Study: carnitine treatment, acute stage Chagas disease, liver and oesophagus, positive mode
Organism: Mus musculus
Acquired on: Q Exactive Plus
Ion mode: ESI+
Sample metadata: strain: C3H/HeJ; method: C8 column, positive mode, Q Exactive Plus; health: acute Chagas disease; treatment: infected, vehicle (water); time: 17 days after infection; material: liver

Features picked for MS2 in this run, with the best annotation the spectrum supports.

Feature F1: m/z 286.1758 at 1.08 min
strong (>30%): 70.0656 [C4H8N+] 84.0448 [C4H6NO+] 86.0968 [C5H12N+]
medium (5-30%): 57.0706 [C4H9+] 69.0705 [C5H9+] 72.0813 [C4H10N+] 84.0812 [C5H10N+] 105.0701 [C8H9+ (loss of C5H15N3O4)] 113.0597 [C6H9O2+ (loss of C7H15N3O2)] 129.1024 [C6H13N2O+ (loss of C7H11NO3)]
Which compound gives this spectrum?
C13H24N3O4+; most likely C13H23N3O4 as [M+H]+. No structure assigned. (p = 0.97)

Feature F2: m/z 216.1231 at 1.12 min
strong (>30%): 70.0657 [C4H8N+ (loss of C6H10O4)] 72.0813 [C4H10N+ (loss of C6H8O4)] 116.0707 [C5H10NO2+ (loss of C5H8O2)] 194.9433 198.1123 [C10H16NO3+ (loss of H2O)] 216.1226 [precursor]
medium (5-30%): 84.0812 [C5H10N+ (loss of C5H8O4)] 104.0708 [C4H10NO2+ (loss of C6H8O2)] 126.0912 [C7H12NO+ (loss of C3H6O3)] 170.1172 [C9H16NO2+ (loss of CH2O2)]
Which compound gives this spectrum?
C10H18NO4+; most likely C10H17NO4 as [M+H]+. No structure assigned. (p = 0.82).
Chance of each structure for C10H17NO4 [M+H]+: 1-(2-hydroxy-3-methylbutanoyl)pyrrolidine-2-carboxylic acid, CC(C)C(O)C(=O)N1CCCC1C(=O)O (7%); 3-methyl-2-(4-oxopentanoylamino)butanoic acid, CC(=O)CCC(=O)NC(C(=O)O)C(C)C (3%); something else (90%)

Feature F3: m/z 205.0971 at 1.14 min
strong (>30%): 146.0598 [C9H8NO+ (loss of C2H5NO)] 188.0703 [C11H10NO2+ (loss of NH3)]
medium (5-30%): 118.0651 [C8H8N+ (loss of C3H5NO2)] 132.0806 [C9H10N+ (loss of C2H3NO2)] 144.0807 [C10H10N+ (loss of CH3NO2)] 147.0634 159.0914 [C10H11N2+ (loss of CH2O2)] 170.0598 [C11H8NO+ (loss of H2O + NH3)] 189.0738
weak (<5%): 143.0728
Which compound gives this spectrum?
Putatively Tryptophan (C11H12N2O2, [M+H]+): NC(Cc1c[nH]c2ccccc12)C(=O)O Ambiguous: O=C(O)CNCc1c[nH]c2ccccc12 fits too.

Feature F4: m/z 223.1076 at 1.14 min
strong (>30%): 120.0808 [C8H10N+ phenylalanine immonium] 166.0860 [C9H12NO2+ from *NC(Cc1ccccc1)C(=O)O]
medium (5-30%): 121.0841 177.1020 [C10H13N2O+ (loss of CH2O2)] 223.1075 [precursor]
weak (<5%): 91.0545 [C7H7+ benzyl/tropylium] 119.0491 [C8H7O+ (loss of C3H8N2O2)] 167.0894 172.9525
Which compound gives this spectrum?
[M+H]+, C11H14N2O3, NCC(=O)NC(Cc1ccccc1)C(=O)O, Glycyl-L-phenylalanine [level 2]

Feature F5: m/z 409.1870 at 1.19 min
strong (>30%): 70.0657 [C4H8N+] 146.0599 [C9H8NO+] 188.0704 [C11H10NO2+] 205.0969 [C11H13N2O2+]
medium (5-30%): 83.0496 [C5H7O+] 84.0447 [C4H6NO+] 84.0812 [C5H10N+] 118.0652 [C8H8N+] 144.0809 [C10H10N+] 189.0738
What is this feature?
Ion formula C22H25N4O4+; adduct and structure open. (p = 1.00)

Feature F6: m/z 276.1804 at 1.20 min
strong (>30%): 85.0288 [C4H5O2+ (loss of C9H21NO3)] 276.1799 [precursor]
medium (5-30%): 60.0814 [C3H10N+] 69.0704 [C5H9+] 70.0657 [C4H8N+] 84.0812 [C5H10N+ (loss of C8H16O5)] 86.0968 [C5H12N+ (loss of C8H14O5)] 103.0392 [C4H7O3+ (loss of C9H19NO2)] 146.0600 [C9H8NO+ (loss of C4H18O4)] 188.0704
Annotation?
[M+H]+ of CAR 6:0;O, C13H25NO5 (rule-based lipid annotation).

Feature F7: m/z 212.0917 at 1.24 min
strong (>30%): 56.9655 67.0548 [C5H7+ (loss of C5H7NO4)] 69.0705 [C5H9+ (loss of C5H5NO4)] 70.0657 [C4H8N+ (loss of C6H6O4)] 86.0968 98.0603 [C5H8NO+ (loss of C5H6O3)] 212.0910 [precursor]
medium (5-30%): 81.0340 [C5H5O+ (loss of C5H9NO3)] 166.0857 [C9H12NO2+ (loss of CH2O2)] 172.9526
Annotation?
Ion formula C10H14NO4+; adduct and structure open. (p = 0.95).
Chance of each structure for C10H13NO4 [M+H]+: CC12C(=O)N(O)C(=O)C1(C)C1CCC2O1 (6%); CC12C(O)=NC(=O)C1(CO)C1CCC2O1 (5%); something else (89%)

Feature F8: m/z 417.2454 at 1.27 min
strong (>30%): 70.0657 [C4H8N+] 86.0968 [C5H12N+] 417.2448 [precursor]
medium (5-30%): 60.0450 [C2H6NO+] 60.0563 69.0704 [C5H9+] 116.0706 [C5H10NO2+] 156.1129 [C7H14N3O+] 158.0921 [C6H12N3O2+] 175.1188 [C6H15N4O2+]
Identity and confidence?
C17H33N6O6+; most likely C17H32N6O6 as [M+H]+. No structure assigned. Likely class: Polypeptides. (p = 1.00)

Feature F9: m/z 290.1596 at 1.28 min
strong (>30%): 70.0657 [C4H8N+] 85.0288 [C4H5O2+] 101.0237 [C4H5O3+ (loss of C9H19NO3)] 261.0540 290.1592 [precursor]
medium (5-30%): 56.9654 86.0968 [C5H12N+] 127.0389 [C6H7O3+ (loss of C7H17NO3)] 192.0330 279.0646
Best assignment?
Level 3: CAR 6:1;O2 | C13H23NO6 | [M+H]+.

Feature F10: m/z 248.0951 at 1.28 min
strong (>30%): 70.0657 [C4H8N+ (loss of C6H10O4S)] 72.0813 [C4H10N+ (loss of C6H8O4S)] 79.0547 [C6H7+ (loss of C4H11NO4S)] 83.0496 [C5H7O+ (loss of C5H11NO3S)] 84.0812 [C5H10N+ (loss of C5H8O4S)] 86.0968 [C5H12N+ (loss of C5H6O4S)] 107.0494 [C7H7O+ (loss of C3H11NO3S)] 135.0439 [C8H7O2+ (loss of C2H11NO2S)] 231.0681 [C10H15O4S+ (loss of NH3)] 246.1329
Best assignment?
Precursor ion composition C10H18NO4S+; no structure assigned.

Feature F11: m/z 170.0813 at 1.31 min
strong (>30%): 70.0657 [C4H8N+ (loss of C4H4O3)] 72.0449 [C3H6NO+ (loss of C5H6O2)] 72.0813 [C4H10N+ (loss of C4H2O3)] 89.0713 115.0543 124.0757 [C7H10NO+ (loss of CH2O2)] 142.0651 152.0704 [C8H10NO2+ (loss of H2O)] 168.1015 170.0808 [precursor]
Which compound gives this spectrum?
Ion formula C8H12NO3+; adduct and structure open. (p = 0.99)

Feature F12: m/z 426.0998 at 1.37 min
strong (>30%): 70.0657 [C4H8N+] 76.0221 [C2H6NS+] 84.0448 [C4H6NO+] 136.0616 [C4H10NO4+] 179.0483 [C5H11N2O3S+]
medium (5-30%): 84.0812 [C5H10N+] 162.0215 189.0327 [C6H9N2O3S+] 249.0533 308.0904 [C10H18N3O6S+ (loss of C4H6O2S)]
What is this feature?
C14H24N3O8S2+; most likely C14H23N3O8S2 as [M+H]+. No structure assigned. (p = 0.91).
Chance of each structure for C14H23N3O8S2 [M+H]+: CSC(CC(=O)O)SCC(NC(=O)CCC(N)C(=O)O)C(=O)NCC(=O)O (in silico) (22%); something else (78%)
